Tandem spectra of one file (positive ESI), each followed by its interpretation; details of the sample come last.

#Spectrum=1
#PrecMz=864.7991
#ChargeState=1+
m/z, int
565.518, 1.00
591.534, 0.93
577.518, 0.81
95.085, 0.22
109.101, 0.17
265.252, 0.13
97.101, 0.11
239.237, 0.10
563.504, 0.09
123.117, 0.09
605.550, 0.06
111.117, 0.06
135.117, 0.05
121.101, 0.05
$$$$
triacylglycerol; TG 51:1; C54H102O6; [M+NH4]+. Sum composition; the individual chains are not resolved. Eluted at 1693 s.
Assigned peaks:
  95.085: C7H11+
  97.101: C7H13+
  109.101: C8H13+
  111.117: C8H15+
  121.101: C9H13+
  123.117: C9H15+
  135.117: C10H15+
  239.237: C16H31O+
  265.252: C18H33O+
  563.504: C36H67O4+
  565.518: C36H69O4+
  577.518: C37H69O4+
  591.534: C38H71O4+
  605.550: C39H73O4+

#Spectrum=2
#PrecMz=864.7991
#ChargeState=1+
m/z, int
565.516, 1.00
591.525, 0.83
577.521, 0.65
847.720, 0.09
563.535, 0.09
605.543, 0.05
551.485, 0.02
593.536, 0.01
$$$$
Ion formula probably C54H106NO6+. Eluted at 1693 s.
Assigned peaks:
  565.516: C36H69O4+
  577.521: C37H69O4+

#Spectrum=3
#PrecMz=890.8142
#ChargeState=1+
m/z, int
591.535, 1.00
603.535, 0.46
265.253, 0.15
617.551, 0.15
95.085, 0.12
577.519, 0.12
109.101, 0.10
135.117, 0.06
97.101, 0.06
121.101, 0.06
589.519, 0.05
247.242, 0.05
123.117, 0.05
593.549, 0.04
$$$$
Lipid: TG 53:2 (C56H104O6, [M+NH4]+). Eluted at 1694 s.
Assigned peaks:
  95.085: C7H11+
  97.101: C7H13+
  109.101: C8H13+
  121.101: C9H13+
  123.117: C9H15+
  135.117: C10H15+
  247.242: C18H31+
  265.253: C18H33O+
  577.519: C37H69O4+
  589.519: C38H69O4+
  591.535: C38H71O4+
  593.549: C38H73O4+
  603.535: C39H71O4+
  617.551: C40H73O4+

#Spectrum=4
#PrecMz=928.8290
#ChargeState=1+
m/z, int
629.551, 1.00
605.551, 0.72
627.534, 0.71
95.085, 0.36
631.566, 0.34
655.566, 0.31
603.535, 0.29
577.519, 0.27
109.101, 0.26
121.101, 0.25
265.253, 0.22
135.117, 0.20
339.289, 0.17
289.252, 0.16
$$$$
[M+NH4]+ of TG 56:4, C59H106O6 (rule-based lipid annotation). Only the total of carbons and double bonds is known. Eluted at 1696 s.
Assigned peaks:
  95.085: C7H11+
  109.101: C8H13+
  121.101: C9H13+
  135.117: C10H15+
  265.253: C18H33O+
  289.252: C20H33O+
  339.289: C21H39O3+
  577.519: C37H69O4+
  603.535: C39H71O4+
  605.551: C39H73O4+
  627.534: C41H71O4+
  629.551: C41H73O4+
  631.566: C41H75O4+
  655.566: C43H75O4+

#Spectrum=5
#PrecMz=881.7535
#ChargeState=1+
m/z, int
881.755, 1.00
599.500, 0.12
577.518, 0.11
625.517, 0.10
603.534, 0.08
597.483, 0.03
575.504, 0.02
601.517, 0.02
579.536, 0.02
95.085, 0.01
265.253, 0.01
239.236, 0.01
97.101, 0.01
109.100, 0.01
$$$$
Ion C55H102NaO6+, likely [M+Na]+ of C55H102O6; structure open. Confidence 0.94. Eluted at 1696 s.
Assigned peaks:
  95.085: C7H11+
  97.101: C7H13+
  109.100: C8H13+
  239.236: C16H31O+
  265.253: C18H33O+
  575.504: C37H67O4+
  579.536: C37H71O4+
  597.483: C37H66NaO4+
  625.517: C39H70NaO4+
  881.755: C55H102NaO6+ precursor

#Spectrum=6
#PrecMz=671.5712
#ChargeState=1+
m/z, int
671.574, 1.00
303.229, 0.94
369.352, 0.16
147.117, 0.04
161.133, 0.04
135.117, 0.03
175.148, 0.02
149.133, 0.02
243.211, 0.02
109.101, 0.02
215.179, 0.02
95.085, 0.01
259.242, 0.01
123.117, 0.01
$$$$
[M+Na]+ of CE 18:2, C45H76O2; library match, given at the level the spectrum supports. Double-bond position and branching are not determined. Eluted at 1697 s.
Assigned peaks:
  161.133: C12H17+
  259.242: C19H31+
  303.229: C18H32NaO2+
  369.352: C27H45+
  671.574: C45H76NaO2+ precursor

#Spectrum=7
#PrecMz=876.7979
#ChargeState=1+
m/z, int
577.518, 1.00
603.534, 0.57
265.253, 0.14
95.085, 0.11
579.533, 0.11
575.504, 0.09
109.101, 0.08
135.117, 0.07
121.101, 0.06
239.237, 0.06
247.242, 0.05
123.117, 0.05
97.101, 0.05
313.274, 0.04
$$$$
Lipid: TG 52:2 (C55H102O6, [M+NH4]+). Eluted at 1700 s.
Assigned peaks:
  95.085: C7H11+
  97.101: C7H13+
  109.101: C8H13+
  121.101: C9H13+
  123.117: C9H15+
  135.117: C10H15+
  239.237: C16H31O+
  247.242: C18H31+
  265.253: C18H33O+
  313.274: C19H37O3+
  575.504: C37H67O4+
  577.518: C37H69O4+
  579.533: C37H71O4+
  603.534: C39H71O4+

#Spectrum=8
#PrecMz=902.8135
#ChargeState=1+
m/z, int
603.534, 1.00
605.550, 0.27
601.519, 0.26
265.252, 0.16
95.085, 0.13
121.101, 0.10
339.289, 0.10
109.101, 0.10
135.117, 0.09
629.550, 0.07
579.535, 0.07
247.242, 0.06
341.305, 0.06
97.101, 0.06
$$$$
Lipid: TG 54:3 (C57H104O6, [M+NH4]+). Eluted at 1701 s.
Assigned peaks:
  95.085: C7H11+
  97.101: C7H13+
  109.101: C8H13+
  121.101: C9H13+
  135.117: C10H15+
  247.242: C18H31+
  265.252: C18H33O+
  339.289: C21H39O3+
  341.305: C21H41O3+
  579.535: C37H71O4+
  601.519: C39H69O4+
  603.534: C39H71O4+
  605.550: C39H73O4+
  629.550: C41H73O4+

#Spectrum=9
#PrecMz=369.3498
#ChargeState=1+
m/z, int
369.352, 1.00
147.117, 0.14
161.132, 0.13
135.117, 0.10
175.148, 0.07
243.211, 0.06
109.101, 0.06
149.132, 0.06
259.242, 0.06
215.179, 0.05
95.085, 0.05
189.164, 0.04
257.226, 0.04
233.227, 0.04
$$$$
Ion formula C27H45+; adduct and structure open. Confidence 1.00. Eluted at 1702 s.
Assigned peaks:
  95.085: C7H11+
  109.101: C8H13+
  135.117: C10H15+
  147.117: C11H15+
  149.132: C11H17+
  161.132: C12H17+
  175.148: C13H19+
  189.164: C14H21+
  215.179: C16H23+
  233.227: C17H29+
  243.211: C18H27+
  257.226: C19H29+
  259.242: C19H31+
  369.352: C27H45+ precursor

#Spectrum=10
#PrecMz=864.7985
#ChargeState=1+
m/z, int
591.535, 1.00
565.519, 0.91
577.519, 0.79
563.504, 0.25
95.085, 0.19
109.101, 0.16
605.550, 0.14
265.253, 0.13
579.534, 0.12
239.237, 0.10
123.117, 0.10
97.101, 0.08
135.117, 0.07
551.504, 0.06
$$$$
Lipid: TG 51:1 (C54H102O6, [M+NH4]+). Sum composition; the individual chains are not resolved. Eluted at 1702 s.
Assigned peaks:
  95.085: C7H11+
  97.101: C7H13+
  109.101: C8H13+
  123.117: C9H15+
  135.117: C10H15+
  239.237: C16H31O+
  265.253: C18H33O+
  551.504: C35H67O4+
  563.504: C36H67O4+
  565.519: C36H69O4+
  577.519: C37H69O4+
  579.534: C37H71O4+
  591.535: C38H71O4+
  605.550: C39H73O4+

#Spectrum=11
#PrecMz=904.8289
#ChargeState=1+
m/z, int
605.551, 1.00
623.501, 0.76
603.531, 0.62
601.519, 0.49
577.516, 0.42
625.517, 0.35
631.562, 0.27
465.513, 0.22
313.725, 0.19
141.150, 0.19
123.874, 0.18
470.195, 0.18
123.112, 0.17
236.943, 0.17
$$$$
triacylglycerol; TG 54:2; C57H106O6; [M+NH4]+. Eluted at 1708 s.
Assigned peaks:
  577.516: C37H69O4+
  605.551: C39H73O4+

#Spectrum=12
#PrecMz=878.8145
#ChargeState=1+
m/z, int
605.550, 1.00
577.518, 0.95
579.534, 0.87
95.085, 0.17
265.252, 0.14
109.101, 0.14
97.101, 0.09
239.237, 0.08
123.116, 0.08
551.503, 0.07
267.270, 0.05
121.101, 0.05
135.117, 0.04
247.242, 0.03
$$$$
triacylglycerol; TG 52:1; C55H104O6; [M+NH4]+. Eluted at 1709 s.
Assigned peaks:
  95.085: C7H11+
  97.101: C7H13+
  109.101: C8H13+
  121.101: C9H13+
  123.116: C9H15+
  135.117: C10H15+
  239.237: C16H31O+
  265.252: C18H33O+
  551.503: C35H67O4+
  577.518: C37H69O4+
  579.534: C37H71O4+
  605.550: C39H73O4+

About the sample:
Acquired on: LTQ Velos ETD
Run type: pooled QC
Method: LC-MS/MS lipidomics, positive mode
Project: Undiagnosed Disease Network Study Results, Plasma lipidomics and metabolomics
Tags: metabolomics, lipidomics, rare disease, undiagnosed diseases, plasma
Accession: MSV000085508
